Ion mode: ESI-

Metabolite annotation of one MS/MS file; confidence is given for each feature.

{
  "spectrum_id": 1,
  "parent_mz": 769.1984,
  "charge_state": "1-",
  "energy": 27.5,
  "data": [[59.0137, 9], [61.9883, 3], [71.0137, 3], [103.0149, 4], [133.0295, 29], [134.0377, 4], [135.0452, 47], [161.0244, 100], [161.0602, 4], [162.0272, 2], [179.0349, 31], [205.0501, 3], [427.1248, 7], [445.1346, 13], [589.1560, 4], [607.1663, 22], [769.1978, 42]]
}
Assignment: Composition C37H37O18-; not identified further.
Fragment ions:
  59.0137 C2H3O2-
  133.0295 C8H5O2-
  135.0452 C8H7O2-
  161.0244 C9H5O3-
  161.0602 C10H9O2-
  179.0349 C9H7O4-
  427.1248 C19H23O11-
  589.1560 C28H29O14-
  607.1663 C28H31O15-
  769.1978 C37H37O18- (precursor)

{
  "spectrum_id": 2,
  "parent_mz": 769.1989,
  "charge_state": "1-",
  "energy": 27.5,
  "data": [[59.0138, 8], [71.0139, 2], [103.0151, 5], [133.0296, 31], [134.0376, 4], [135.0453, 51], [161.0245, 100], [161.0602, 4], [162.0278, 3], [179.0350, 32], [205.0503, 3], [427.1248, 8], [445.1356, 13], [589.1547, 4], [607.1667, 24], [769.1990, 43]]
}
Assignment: Composition C37H37O18-; not identified further.
Fragment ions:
  59.0138 C2H3O2-
  133.0296 C8H5O2-
  135.0453 C8H7O2-
  161.0245 C9H5O3-
  179.0350 C9H7O4-
  427.1248 C19H23O11-
  445.1356 C19H25O12-
  607.1667 C28H31O15-
  769.1990 C37H37O18- (precursor)

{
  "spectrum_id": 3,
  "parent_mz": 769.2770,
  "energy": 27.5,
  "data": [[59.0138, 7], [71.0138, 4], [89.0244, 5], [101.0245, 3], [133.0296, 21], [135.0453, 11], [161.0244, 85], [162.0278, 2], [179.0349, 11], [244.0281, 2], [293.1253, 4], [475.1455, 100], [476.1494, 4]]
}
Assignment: No annotation.

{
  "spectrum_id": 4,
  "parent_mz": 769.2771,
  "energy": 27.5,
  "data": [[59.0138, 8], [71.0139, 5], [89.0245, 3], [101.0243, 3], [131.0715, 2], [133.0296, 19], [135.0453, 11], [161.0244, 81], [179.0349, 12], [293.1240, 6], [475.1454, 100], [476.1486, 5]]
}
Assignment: Not annotated.

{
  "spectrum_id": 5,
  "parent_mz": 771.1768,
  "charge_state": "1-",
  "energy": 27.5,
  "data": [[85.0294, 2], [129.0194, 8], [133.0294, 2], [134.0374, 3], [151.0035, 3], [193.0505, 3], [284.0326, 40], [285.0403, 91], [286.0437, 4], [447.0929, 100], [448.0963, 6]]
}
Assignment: Likely formula C36H36O19 ([M-H]-, ion C36H35O19-). Class: Flavonoids.
Fragment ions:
  129.0194 C5H5O4-
  284.0326 C15H8O6-•
  285.0403 C15H9O6-
  447.0929 C21H19O11-

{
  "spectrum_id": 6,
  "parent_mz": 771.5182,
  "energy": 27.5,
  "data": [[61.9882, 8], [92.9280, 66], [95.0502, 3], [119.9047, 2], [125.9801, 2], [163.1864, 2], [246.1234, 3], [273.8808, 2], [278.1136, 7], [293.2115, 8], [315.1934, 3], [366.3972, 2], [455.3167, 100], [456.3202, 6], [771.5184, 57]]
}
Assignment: Unassigned.

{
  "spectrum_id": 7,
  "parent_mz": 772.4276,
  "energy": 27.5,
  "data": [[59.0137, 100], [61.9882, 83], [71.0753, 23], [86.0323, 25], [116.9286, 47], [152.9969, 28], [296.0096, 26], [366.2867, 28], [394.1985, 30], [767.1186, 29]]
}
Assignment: Unassigned.

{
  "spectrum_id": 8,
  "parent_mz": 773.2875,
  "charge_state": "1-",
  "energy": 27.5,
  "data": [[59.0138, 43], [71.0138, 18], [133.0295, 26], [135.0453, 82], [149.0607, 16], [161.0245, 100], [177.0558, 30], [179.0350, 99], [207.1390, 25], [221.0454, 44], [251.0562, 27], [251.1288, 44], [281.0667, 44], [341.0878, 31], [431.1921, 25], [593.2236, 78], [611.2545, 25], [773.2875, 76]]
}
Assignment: Composition C35H49O19-; not identified further.
Fragment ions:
  59.0138 C2H3O2-
  71.0138 C3H3O2-
  133.0295 C8H5O2-
  135.0453 C8H7O2-
  149.0607 C9H9O2-
  161.0245 C9H5O3-
  177.0558 C10H9O3-
  179.0350 C9H7O4-
  207.1390 C13H19O2-
  221.0454 C11H9O5-
  251.0562 C12H11O6-
  251.1288 C14H19O4-
  281.0667 C13H13O7-
  341.0878 C15H17O9-
  431.1921 C20H31O10-
  593.2236 C29H37O13-
  773.2875 C35H49O19- (precursor)

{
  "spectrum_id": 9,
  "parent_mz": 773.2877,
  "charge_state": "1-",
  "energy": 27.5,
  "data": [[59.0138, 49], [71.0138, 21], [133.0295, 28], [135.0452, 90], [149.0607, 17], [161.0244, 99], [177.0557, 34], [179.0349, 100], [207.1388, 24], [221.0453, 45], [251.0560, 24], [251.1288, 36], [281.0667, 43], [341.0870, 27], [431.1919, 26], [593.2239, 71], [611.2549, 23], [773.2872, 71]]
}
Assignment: Composition C35H49O19-; not identified further.
Fragment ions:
  59.0138 C2H3O2-
  71.0138 C3H3O2-
  133.0295 C8H5O2-
  135.0452 C8H7O2-
  149.0607 C9H9O2-
  161.0244 C9H5O3-
  177.0557 C10H9O3-
  179.0349 C9H7O4-
  207.1388 C13H19O2-
  221.0453 C11H9O5-
  251.0560 C12H11O6-
  251.1288 C14H19O4-
  281.0667 C13H13O7-
  431.1919 C20H31O10-
  593.2239 C29H37O13-
  773.2872 C35H49O19- (precursor)

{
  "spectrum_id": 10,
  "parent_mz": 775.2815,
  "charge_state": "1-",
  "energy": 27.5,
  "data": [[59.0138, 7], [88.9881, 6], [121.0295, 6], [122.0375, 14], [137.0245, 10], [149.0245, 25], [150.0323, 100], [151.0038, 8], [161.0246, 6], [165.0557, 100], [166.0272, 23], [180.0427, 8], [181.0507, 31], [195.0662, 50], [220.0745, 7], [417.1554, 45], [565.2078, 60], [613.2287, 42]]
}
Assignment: Likely formula C38H48O17 ([M-H]-, ion C38H47O17-). Class: Lignan glycosides.
Fragment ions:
  59.0138 C2H3O2-
  88.9881 C2HO4-
  121.0295 C7H5O2-
  122.0375 C7H6O2-•
  137.0245 C7H5O3-
  149.0245 C8H5O3-
  150.0323 C8H6O3-•
  161.0246 C9H5O3-
  165.0557 C9H9O3-
  166.0272 C8H6O4-•
  181.0507 C9H9O4-
  195.0662 C10H11O4-
  417.1554 C22H25O8-
  565.2078 C31H33O10-
  613.2287 C32H37O12-

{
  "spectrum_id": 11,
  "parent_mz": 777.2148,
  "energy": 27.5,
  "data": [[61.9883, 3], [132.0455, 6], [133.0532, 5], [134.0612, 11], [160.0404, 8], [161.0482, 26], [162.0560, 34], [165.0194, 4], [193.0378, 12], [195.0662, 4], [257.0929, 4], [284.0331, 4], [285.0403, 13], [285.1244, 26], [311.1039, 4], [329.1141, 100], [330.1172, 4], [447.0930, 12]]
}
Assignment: Unassigned.

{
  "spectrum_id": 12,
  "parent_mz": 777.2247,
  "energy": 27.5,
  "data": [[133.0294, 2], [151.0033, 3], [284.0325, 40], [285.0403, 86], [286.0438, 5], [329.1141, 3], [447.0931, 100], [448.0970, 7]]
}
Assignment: Unassigned.

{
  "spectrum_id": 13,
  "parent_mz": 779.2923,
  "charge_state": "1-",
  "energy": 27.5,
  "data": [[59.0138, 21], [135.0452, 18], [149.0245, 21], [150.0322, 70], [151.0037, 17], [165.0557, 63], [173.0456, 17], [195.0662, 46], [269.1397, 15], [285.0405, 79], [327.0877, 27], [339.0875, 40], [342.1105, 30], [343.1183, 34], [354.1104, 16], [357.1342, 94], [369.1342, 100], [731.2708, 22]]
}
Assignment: Likely formula C41H48O15 ([M-H]-, ion C41H47O15-).
Fragment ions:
  59.0138 C2H3O2-
  135.0452 C8H7O2-
  149.0245 C8H5O3-
  150.0322 C8H6O3-•
  165.0557 C9H9O3-
  173.0456 C7H9O5-
  195.0662 C10H11O4-
  269.1397 C14H21O5-
  285.0405 C15H9O6-
  327.0877 C18H15O6-
  339.0875 C19H15O6-
  342.1105 C19H18O6-•
  343.1183 C19H19O6-
  357.1342 C20H21O6-
  369.1342 C21H21O6-
  731.2708 C40H43O13- (CH4O2 lost)
Structure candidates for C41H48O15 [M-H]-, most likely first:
  COc1cc(C(O)C(CO)Oc2ccc(C(O)C(CO)Oc3c(OC)cc(C4Oc5c(OC)cc(C=CCO)cc5C4CO)cc3OC)cc2OC)ccc1O (in silico) (0.17)
  COc1cc(C(O)C(CO)Oc2c(OC)cc(C(O)C(CO)Oc3ccc(C4Oc5c(OC)cc(C=CCO)cc5C4CO)cc3OC)cc2OC)ccc1O (in silico) (0.03)
  other (0.80)

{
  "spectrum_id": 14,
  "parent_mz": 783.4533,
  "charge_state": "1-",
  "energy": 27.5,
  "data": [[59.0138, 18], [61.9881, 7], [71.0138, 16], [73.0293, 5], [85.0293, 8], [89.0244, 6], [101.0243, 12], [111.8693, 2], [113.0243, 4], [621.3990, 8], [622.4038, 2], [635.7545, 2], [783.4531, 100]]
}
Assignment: Composition C41H67O14-; not identified further.
Fragment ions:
  59.0138 C2H3O2-
  71.0138 C3H3O2-
  73.0293 C3H5O2-
  85.0293 C4H5O2-
  89.0244 C3H5O3-
  101.0243 C4H5O3-
  113.0243 C5H5O3-
  783.4531 C41H67O14- (precursor)

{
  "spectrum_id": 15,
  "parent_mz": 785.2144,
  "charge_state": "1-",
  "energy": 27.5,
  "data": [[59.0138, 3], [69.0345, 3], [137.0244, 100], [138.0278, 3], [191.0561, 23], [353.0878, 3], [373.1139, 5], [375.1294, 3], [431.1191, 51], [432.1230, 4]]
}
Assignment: Composition C34H41O21-; not identified further.
Fragment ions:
  137.0244 C7H5O3-
  191.0561 C7H11O6-
  373.1139 C16H21O10-
  431.1191 C18H23O12-

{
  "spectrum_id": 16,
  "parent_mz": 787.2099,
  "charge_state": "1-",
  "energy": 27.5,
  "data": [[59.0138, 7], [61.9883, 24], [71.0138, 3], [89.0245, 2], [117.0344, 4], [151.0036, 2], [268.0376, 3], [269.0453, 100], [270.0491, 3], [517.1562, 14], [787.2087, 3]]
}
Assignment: Composition C37H39O19-; not identified further.
Fragment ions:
  59.0138 C2H3O2-
  269.0453 C15H9O5-
  517.1562 C22H29O14-
  787.2087 C37H39O19- (precursor)

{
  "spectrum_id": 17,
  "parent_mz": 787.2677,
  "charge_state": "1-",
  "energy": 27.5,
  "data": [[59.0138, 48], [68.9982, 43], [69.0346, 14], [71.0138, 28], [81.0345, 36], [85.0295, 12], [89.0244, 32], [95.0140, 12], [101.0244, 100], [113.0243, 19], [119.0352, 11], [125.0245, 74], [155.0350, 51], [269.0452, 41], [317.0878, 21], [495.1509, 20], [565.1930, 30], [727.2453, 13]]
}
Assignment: Composition C35H47O20-; not identified further.
Fragment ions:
  59.0138 C2H3O2-
  68.9982 C3HO2-
  69.0346 C4H5O-
  71.0138 C3H3O2-
  81.0345 C5H5O-
  85.0295 C4H5O2-
  89.0244 C3H5O3-
  95.0140 C5H3O2-
  101.0244 C4H5O3-
  113.0243 C5H5O3-
  119.0352 C4H7O4-
  125.0245 C6H5O3-
  155.0350 C7H7O4-
  269.0452 C15H9O5-
  317.0878 C13H17O9-
  495.1509 C23H27O12-
  565.1930 C27H33O13-
  727.2453 C33H43O18- (C2H4O2 lost)
Structure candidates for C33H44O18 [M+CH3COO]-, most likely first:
  C=CC1C(OC2OC(CO)C(O)C(O)C2O)OC=C(C(=O)OC)C1CC1OCC2OC(OC3OC=C4C(=O)OCCC4C3C=C)C(O)C(O)C2O1 (0.30)
  C=CC1C(OC2OC(CO)C(O)C(O)C2O)OC=C(C(=O)OC)C1CC(=O)OCC1OC(Oc2ccc(C=CCO)cc2OC)C(O)C(O)C1O (0.11)
  other (0.59)

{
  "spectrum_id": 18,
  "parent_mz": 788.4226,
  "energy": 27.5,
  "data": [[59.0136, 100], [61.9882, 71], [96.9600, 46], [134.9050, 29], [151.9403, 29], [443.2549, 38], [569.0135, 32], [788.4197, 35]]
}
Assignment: Not annotated.

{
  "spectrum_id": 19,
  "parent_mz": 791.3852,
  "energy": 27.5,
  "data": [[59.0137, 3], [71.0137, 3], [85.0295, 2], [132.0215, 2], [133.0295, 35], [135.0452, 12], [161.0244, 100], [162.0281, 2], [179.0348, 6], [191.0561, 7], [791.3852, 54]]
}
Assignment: Not annotated.

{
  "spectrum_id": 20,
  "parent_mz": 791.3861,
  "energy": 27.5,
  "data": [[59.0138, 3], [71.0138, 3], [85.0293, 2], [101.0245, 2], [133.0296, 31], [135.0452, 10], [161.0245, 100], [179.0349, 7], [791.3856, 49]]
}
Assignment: Not annotated.
